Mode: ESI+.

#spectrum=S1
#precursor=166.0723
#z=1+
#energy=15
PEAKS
110.035(100) C4H4N3O+ loss of C2H4N2
111.037(3)
112.037(3)
120.058(3)
121.049(3)
123.067(11) C5H7N4+ loss of HNCO
124.014(11)
124.051(48) C5H6N3O+ loss of CH2N2
124.085(3)
126.031(4)
135.028(4)
137.070(4)
141.040(28)
149.046(74) C6H5N4O+ loss of NH3
150.028(4)
150.049(4)
152.008(34)
166.073(53) precursor
//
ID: Likely formula C6H7N5O ([M+H]+, ion C6H8N5O+). Confidence 0.96. Eluted at 0.9 min.
Chance of each structure for C6H7N5O [M+H]+: 1-Methylguanine, Cn1c(N)nc2nc[nH]c2c1=O 0.27; 7-MeG, Cn1cnc2nc(N)nc(O)c21 0.06; 2-amino-9-methanidyl-1,9-dihydropurin-9-ium-6-one, [CH2-][NH+]1C=Nc2c1nc(N)[nH]c2=O 0.05; something else 0.62

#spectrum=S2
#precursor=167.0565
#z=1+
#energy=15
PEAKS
109.076(3)
110.035(100) C4H4N3O+ loss of C2H3NO
111.038(6)
123.028(4)
124.015(10) C4H2N3O2+ loss of C2H5N
124.050(7) C5H6N3O+ loss of HNCO
126.028(5)
126.032(6)
136.014(4)
136.038(3)
141.041(27) C4H5N4O2+ loss of C2H2
149.046(36) C6H5N4O+ loss of H2O
150.049(5)
151.028(3)
151.062(3)
152.009(42)
156.065(5)
167.056(35) precursor
//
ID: Likely formula C6H6N4O2 ([M+H]+, ion C6H7N4O2+). Confidence 0.96. Eluted at 0.9 min.
Chance of each structure for C6H6N4O2 [M+H]+: 1-Methylxanthine, Cn1c(=O)[nH]c2nc[nH]c2c1=O 0.31; 3-imino-5-methylpyrrolo[3,4-c]pyrazole-4,6-diol, Cn1c(O)c2c(c1O)C(=N)N=N2 0.05; something else 0.64

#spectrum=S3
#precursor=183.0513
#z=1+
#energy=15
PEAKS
110.985(20)
123.090(16)
126.029(32) C4H4N3O2+ loss of C2H3NO
127.096(16)
128.060(24)
137.045(54) C5H5N4O+ loss of CH2O2
138.047(17)
140.046(100) C5H6N3O2+ loss of HNCO
140.109(16)
141.050(23)
148.044(23)
155.056(28) C5H7N4O2+ loss of CO
156.058(18)
165.041(20) C6H5N4O2+ loss of H2O
166.025(45) C6H4N3O3+ loss of NH3
167.054(16)
168.028(75)
183.053(72) precursor
//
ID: Ion formula C6H7N4O3+; adduct and structure open. Confidence 1.00. Eluted at 1.4 min.
Chance of each structure for C6H6N4O3 [M+H]+: 7-Methyluric acid, Cn1c(=O)[nH]c2[nH]c(=O)[nH]c(=O)c21 0.21; 8-(hydroxymethyl)-3,7-dihydropurine-2,6-dione, O=c1[nH]c(=O)c2[nH]c(CO)nc2[nH]1 0.09; 3-methyluric acid, Cn1c(=O)[nH]c(=O)c2[nH]c(=O)[nH]c21 0.06; something else 0.64

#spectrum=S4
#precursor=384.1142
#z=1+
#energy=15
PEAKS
119.036(12) C5H3N4+
136.062(45)
148.062(22)
162.078(100) C7H8N5+
164.081(10)
188.054(26)
188.059(21)
192.046(11)
192.053(31) C7H6N5O2+
203.996(12)
208.086(11) C13H10N3+
210.991(10)
211.972(11)
234.058(21)
235.070(13)
252.071(99) C8H14NO8+
253.073(28)
346.012(10)
//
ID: Best structure, with high confidence: S-N6-succinyladenosine, O=C(O)CC(Nc1ncnc2c1ncn2C1OC(CO)C(O)C1O)C(=O)O (C14H17N5O8, [M+H]+). Confidence 0.94. Eluted at 1.5 min.
Chance of each structure for C14H17N5O8 [M+H]+: S-N6-succinyladenosine, O=C(O)CC(Nc1ncnc2c1ncn2C1OC(CO)C(O)C1O)C(=O)O 0.94; something else 0.06

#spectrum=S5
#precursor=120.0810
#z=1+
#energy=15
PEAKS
103.055(100) C8H7+ loss of NH3
104.055(11)
106.065(16) C7H8N+ loss of CH2
120.083(34)
//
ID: Ion formula C8H10N+; adduct and structure open. Confidence 1.00. Eluted at 1.5 min.

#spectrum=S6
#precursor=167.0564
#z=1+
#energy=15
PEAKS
103.054(6)
110.035(4)
120.080(7)
124.050(100) C5H6N3O+ loss of HNCO
125.053(4)
149.046(3)
150.030(27) C6H4N3O2+ loss of NH3
167.057(27) precursor
//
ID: Likely formula C6H6N4O2 ([M+H]+, ion C6H7N4O2+). Confidence 1.00. Eluted at 1.7 min.
Chance of each structure for C6H6N4O2 [M+H]+: 7-methylxanthine, Cn1cnc2nc(O)nc(O)c21 0.49; 3-Methylxanthine, Cn1c(=O)[nH]c(=O)c2[nH]cnc21 0.07; 9-Methylxanthine, Cn1cnc2c(=O)[nH]c(=O)[nH]c21 0.04; something else 0.40

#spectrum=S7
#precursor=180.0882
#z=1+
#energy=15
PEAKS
107.061(7) C6H7N2+ loss of CH3N3O
108.056(78) C5H6N3+ loss of C2H4N2O
108.080(8)
109.058(8)
110.068(8)
110.072(32) C5H8N3+ loss of C2H2N2O
122.058(59)
135.030(7) C5H3N4O+ loss of C2H7N
135.067(67) C6H7N4+ loss of CH3NO
135.092(10)
137.084(40)
138.066(75) C6H8N3O+ loss of CH2N2
145.076(13)
151.064(8)
153.058(7)
163.034(8)
163.061(100) C7H7N4O+ loss of NH3
164.063(9)
//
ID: Likely formula C7H9N5O ([M+H]+, ion C7H10N5O+). Confidence 0.82. Eluted at 1.8 min.

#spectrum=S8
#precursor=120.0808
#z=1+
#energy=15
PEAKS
102.047(5)
103.054(100) C8H7+ loss of NH3
104.049(2)
104.056(6)
104.060(9)
105.054(3)
105.063(2)
117.059(2)
118.065(10)
120.081(77) precursor
//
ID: Ion formula C8H10N+; adduct and structure open. Confidence 0.92. Eluted at 1.9 min.

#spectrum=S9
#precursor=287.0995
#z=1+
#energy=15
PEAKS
105.071(2) C8H9+
106.068(2)
123.052(22) C4H8N2NaO+
124.037(2) C4H7NNaO2+
151.048(18) C5H8N2NaO2+
152.032(6) C5H7NNaO3+
159.046(3)
161.024(2) C9H5O3+
169.058(7) C5H10N2NaO3+
169.069(2)
225.084(2)
241.094(5) C12H14N2NaO2+ loss of CH2O2
242.075(12)
242.082(7)
244.092(2)
270.073(25) C13H13NNaO4+ loss of NH3
273.069(2)
287.100(100) precursor
//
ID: Best structure, with high confidence: Phenylacetylglutamine, NC(=O)CCC(NC(=O)Cc1ccccc1)C(=O)O (C13H16N2O4, [M+Na]+). Confidence 0.90. Eluted at 2.3 min.
Chance of each structure for C13H16N2O4 [M+Na]+: Phenylacetylglutamine, NC(=O)CCC(NC(=O)Cc1ccccc1)C(=O)O 0.90; something else 0.10

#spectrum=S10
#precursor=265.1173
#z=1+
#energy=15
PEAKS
129.066(6) C5H9N2O2+
130.050(100) C5H8NO3+ (piece *C(CCC(N)=O)C(=O)O)
131.053(6)
136.076(13) C8H10NO+ (piece *NC(=O)Cc1ccccc1)
147.077(3)
//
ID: Best structure, with high confidence: Phenylacetylglutamine, NC(=O)CCC(NC(=O)Cc1ccccc1)C(=O)O (C13H16N2O4, [M+H]+). Confidence 0.94. Eluted at 2.4 min.
Chance of each structure for C13H16N2O4 [M+H]+: Phenylacetylglutamine, NC(=O)CCC(NC(=O)Cc1ccccc1)C(=O)O 0.94; something else 0.06

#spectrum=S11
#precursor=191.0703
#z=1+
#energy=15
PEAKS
103.046(15)
103.055(19) C8H7+ loss of C3H4O3
105.070(16) C8H9+ loss of C3H2O3
107.050(16) C7H7O+ loss of C4H4O2
115.053(24) C9H7+ loss of C2H4O3
118.042(33)
119.050(32) C8H7O+ loss of C3H4O2
121.061(24)
131.053(16)
131.085(18)
132.057(60)
133.029(63) C8H5O2+ loss of C3H6O
148.052(100)
150.091(15)
163.073(92)
163.078(49)
187.108(15)
191.072(50) precursor
//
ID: Ion formula C11H11O3+; adduct and structure open. Confidence 0.99. Eluted at 3.3 min.
Chance of each structure: 3,4-Dimethoxycinnamic acid, COc1ccc(C=CC(=O)O)cc1OC as [M+H-H2O]+ 0.25; 8-methoxy-2H-chromene-6-carbaldehyde, COc1cc(C=O)cc2c1OCC=C2 as [M+H]+ 0.03; something else 0.72

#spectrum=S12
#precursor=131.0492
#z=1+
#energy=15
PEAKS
102.045(4)
102.049(4)
103.055(100) C8H7+ loss of CO
104.056(3)
104.060(6)
124.953(3)
131.049(10) precursor
//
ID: Ion formula C9H7O+; adduct and structure open. Confidence 0.99. Eluted at 4.0 min.
Chance of each structure for C9H8O2 [M+H-H2O]+: Cinnamic acid, O=C(O)C=Cc1ccccc1 0.20; something else 0.80

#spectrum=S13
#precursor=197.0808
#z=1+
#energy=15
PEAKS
107.053(8)
108.058(16)
111.045(100) C6H7O2+ loss of C4H6O2
112.046(10)
113.979(12)
120.957(8)
126.045(8)
132.888(12)
136.051(32)
139.039(23) C7H7O3+ loss of C3H6O
139.057(11)
153.054(9) C8H9O3+ loss of C2H4O
153.065(13)
154.058(13)
154.063(45)
179.103(9)
182.061(21)
184.065(18)
//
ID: Ion formula C10H13O4+; adduct and structure open. Confidence 0.99. Eluted at 4.2 min.

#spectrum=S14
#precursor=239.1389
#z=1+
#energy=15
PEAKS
105.953(2)
106.063(4)
117.069(5) C9H9+
118.065(3)
119.072(4)
120.092(3)
134.097(100) C9H12N+
135.097(5)
135.102(7)
176.111(2)
//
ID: Likely formula C12H18N2O3 ([M+H]+, ion C12H19N2O3+). Likely class: Carboxylic acids and derivatives. Confidence 0.92. Eluted at 4.3 min.
Chance of each structure for C12H18N2O3 [M+H]+: CC(=O)NC(CCCCn1cccc1)C(=O)O (in silico) 0.21; something else 0.79

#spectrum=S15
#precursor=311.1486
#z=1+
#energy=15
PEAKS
105.070(88) C8H9+
107.085(100) C8H11+
117.070(23) C9H9+
119.085(22) C9H11+
128.062(24)
129.070(28) C10H9+
131.085(41) C10H11+
133.101(26) C10H13+
135.118(28) C10H15+
141.069(19) C11H9+
143.086(27) C11H11+
145.102(45) C11H13+
147.117(21) C11H15+
159.116(34) C12H15+
163.111(25) C11H15O+
223.132(20) C13H19O3+ loss of C3H4O3
236.139(23)
293.136(25) C16H21O5+ loss of H2O
//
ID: Likely formula C16H22O6 ([M+H]+, ion C16H23O6+). Confidence 0.89. Eluted at 4.5 min.

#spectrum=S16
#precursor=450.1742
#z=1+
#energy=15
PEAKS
115.055(18) C9H7+
123.044(14) C7H7O2+
133.065(20) C9H9O+
143.050(6) C10H7O+
147.046(9)
152.107(15) C9H14NO+
161.059(19) C10H9O2+
171.046(12)
189.056(95) C11H9O3+
190.055(7)
246.132(5) C11H20NO5+
274.143(100) C16H20NO3+
274.152(14)
275.142(7) C20H19O+
275.148(6)
276.156(9)
295.208(5)
450.169(9)
//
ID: Likely formula C22H27NO9 ([M+H]+, ion C22H28NO9+). Likely class: Organooxygen compounds. Confidence 0.95. Eluted at 5.3 min.
Chance of each structure for C22H27NO9 [M+H]+: O=C(O)C1OC(Oc2cc(C=CC=CC(=O)N3CCCCC3)ccc2O)C(O)C(O)C1O 0.17; O=C(O)C1OC(Oc2ccc(C=CC=CC(=O)N3CCCCC3)cc2O)C(O)C(O)C1O (in silico) 0.06; something else 0.77

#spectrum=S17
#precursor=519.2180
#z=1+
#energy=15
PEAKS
199.021(12) C6H8NaO6+
343.187(100) C19H28NaO4+
344.190(18)
345.192(3)
519.218(34) precursor
//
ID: Likely formula C25H36O10 ([M+Na]+, ion C25H36NaO10+). Confidence 0.93. Eluted at 6.0 min.

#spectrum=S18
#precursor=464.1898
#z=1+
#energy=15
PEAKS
112.075(2)
115.054(7) C9H7+
132.057(2)
137.060(17) C8H9O2+
143.049(8) C10H7O+
152.107(4) C9H14NO+
160.051(4)
171.044(7) C11H7O2+
175.076(6) C11H11O2+
188.046(4)
203.070(100) C12H11O3+
204.074(13)
288.159(67) C17H22NO3+
289.162(16)
290.164(2)
464.189(8) precursor
//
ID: Likely formula C23H29NO9 ([M+H]+, ion C23H30NO9+). Likely class: Organooxygen compounds. Confidence 0.96. Eluted at 6.0 min.
Chance of each structure for C23H29NO9 [M+H]+: COc1cc(C=CC=CC(=O)N2CCCCC2)ccc1OC1OC(C(=O)O)C(O)C(O)C1O (in silico) 0.21; COc1ccc(C=CC=CC(=O)N2CCCCC2)cc1OC1OC(C(=O)O)C(O)C(O)C1O (in silico) 0.03; something else 0.76

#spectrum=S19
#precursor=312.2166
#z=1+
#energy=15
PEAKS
105.070(4) C8H9+
123.117(89) C9H15+
124.121(8)
133.101(4) C10H13+
144.102(17) C7H14NO2+
145.104(3)
151.112(10) C10H15O+
253.143(22) C14H21O4+ loss of C3H9N
254.147(7)
312.216(100) precursor
//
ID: Ion formula C17H30NO4+; adduct and structure open. Confidence 0.93. Eluted at 6.2 min.
Chance of each structure for C17H29NO4 [M+H]+: CC(C)=CCCC(C)=CC(=O)OC(CC(=O)[O-])C[N+](C)(C)C 0.23; something else 0.77

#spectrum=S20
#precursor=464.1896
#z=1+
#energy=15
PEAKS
115.054(8) C9H7+
137.060(18) C8H9O2+
143.049(6) C10H7O+
160.052(4)
161.058(4)
171.043(4) C11H7O2+
175.075(8) C11H11O2+
188.047(4)
203.070(93) C12H11O3+
204.074(12)
288.159(100) C17H22NO3+
289.163(21)
290.162(2)
//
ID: Likely formula C23H29NO9 ([M+H]+, ion C23H30NO9+). Likely class: Organooxygen compounds. Confidence 0.97. Eluted at 6.3 min.
Chance of each structure for C23H29NO9 [M+H]+: COc1cc(C=CC=CC(=O)N2CCCCC2)ccc1OC1OC(C(=O)O)C(O)C(O)C1O (in silico) 0.21; COc1ccc(C=CC=CC(=O)N2CCCCC2)cc1OC1OC(C(=O)O)C(O)C(O)C1O (in silico) 0.03; something else 0.76

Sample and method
Acquired on: Waters SYNAPT G2-S
